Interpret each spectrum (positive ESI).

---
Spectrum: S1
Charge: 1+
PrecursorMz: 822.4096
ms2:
  67.055: 30
  82.884: 20
  83.087: 25
  109.029: 408  # C6H5O2+
  109.101: 279  # C8H13+
  127.039: 146  # C6H7O3+
  127.112: 29
  157.847: 21
  169.049: 999  # C8H9O4+
  211.061: 62  # C10H11O5+
  243.087: 26
  249.969: 25
  253.144: 77  # C14H21O4+
  295.154: 275  # C16H23O5+
  337.834: 45
  373.187: 38
  381.101: 23
  745.880: 49
-> C38H64NO18+; most likely C38H60O18 as [M+NH4]+. No structure assigned. (p = 0.92). tR 384 s.

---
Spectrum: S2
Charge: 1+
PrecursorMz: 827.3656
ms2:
  109.101: 56  # C8H13+
  191.031: 190  # C8H8NaO4+
  202.060: 50  # C10H11NaO3+•
  413.182: 57
  437.175: 77  # C29H25O4+
  455.191: 135  # C22H31O10+
  576.060: 53
  580.939: 52
  623.169: 52
  827.365: 999  # C38H60NaO18+ precursor
-> Ion formula C38H60NaO18+; adduct and structure open. (p = 0.91). tR 383 s.

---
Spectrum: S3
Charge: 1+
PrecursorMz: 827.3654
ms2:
  61.911: 48
  81.112: 57
  191.032: 189  # C8H8NaO4+
  222.099: 61
  286.263: 60
  387.033: 71
  413.178: 73  # C18H30NaO9+
  425.700: 71
  437.177: 187
  455.188: 257  # C20H32NaO10+
  512.569: 72
  827.364: 999  # C38H60NaO18+ precursor
-> Ion formula C38H60NaO18+; adduct and structure open. (p = 0.92). tR 384 s.

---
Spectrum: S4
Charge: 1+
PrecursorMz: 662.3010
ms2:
  73.029: 77  # C3H5O2+
  73.951: 54
  85.029: 919  # C4H5O2+
  87.008: 159  # C3H3O3+
  97.029: 309  # C5H5O2+
  99.044: 124  # C5H7O2+
  105.018: 993  # C3H5O4+
  109.029: 247  # C6H5O2+
  127.039: 999  # C6H7O3+
  145.050: 822  # C6H9O4+
  147.029: 99  # C5H7O5+
  151.139: 66
  159.029: 147  # C6H7O5+
  189.039: 103  # C7H9O6+
  213.041: 74
  231.050: 575  # C9H11O7+
  235.169: 119  # C15H23O2+
  249.060: 168  # C9H13O8+
  276.026: 67
  337.746: 79
  337.814: 90
  587.364: 78
-> C30H48NO15+; most likely C30H44O15 as [M+NH4]+. No structure assigned. Likely class: Prenol lipids. (p = 0.96). tR 383 s.

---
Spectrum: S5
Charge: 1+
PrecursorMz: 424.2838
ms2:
  58.026: 49
  107.087: 67  # C8H11+
  128.071: 118  # C6H10NO2+
  133.102: 70  # C10H13+
  142.087: 97  # C7H12NO2+
  145.101: 69  # C11H13+
  154.087: 122  # C8H12NO2+
  173.133: 153  # C13H17+
  174.038: 67
  194.118: 138  # C11H16NO2+
  199.148: 71  # C15H19+
  201.164: 66  # C15H21+
  209.133: 58  # C16H17+
  219.125: 62
  253.161: 76
  314.212: 95  # C20H28NO2+ (loss of C7H10O)
  332.222: 999  # C20H30NO3+ (loss of C7H8)
  337.814: 111
  337.852: 115
  406.276: 111
  424.285: 750  # C27H38NO3+ precursor
-> Ion formula C27H38NO3+; adduct and structure open. (p = 0.98). tR 384 s.

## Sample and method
Organism listed for the study: Viridiplantae
Acquired on: Orbitrap Fusion
Sample metadata: setting: botanical garden, adult live plants
Project: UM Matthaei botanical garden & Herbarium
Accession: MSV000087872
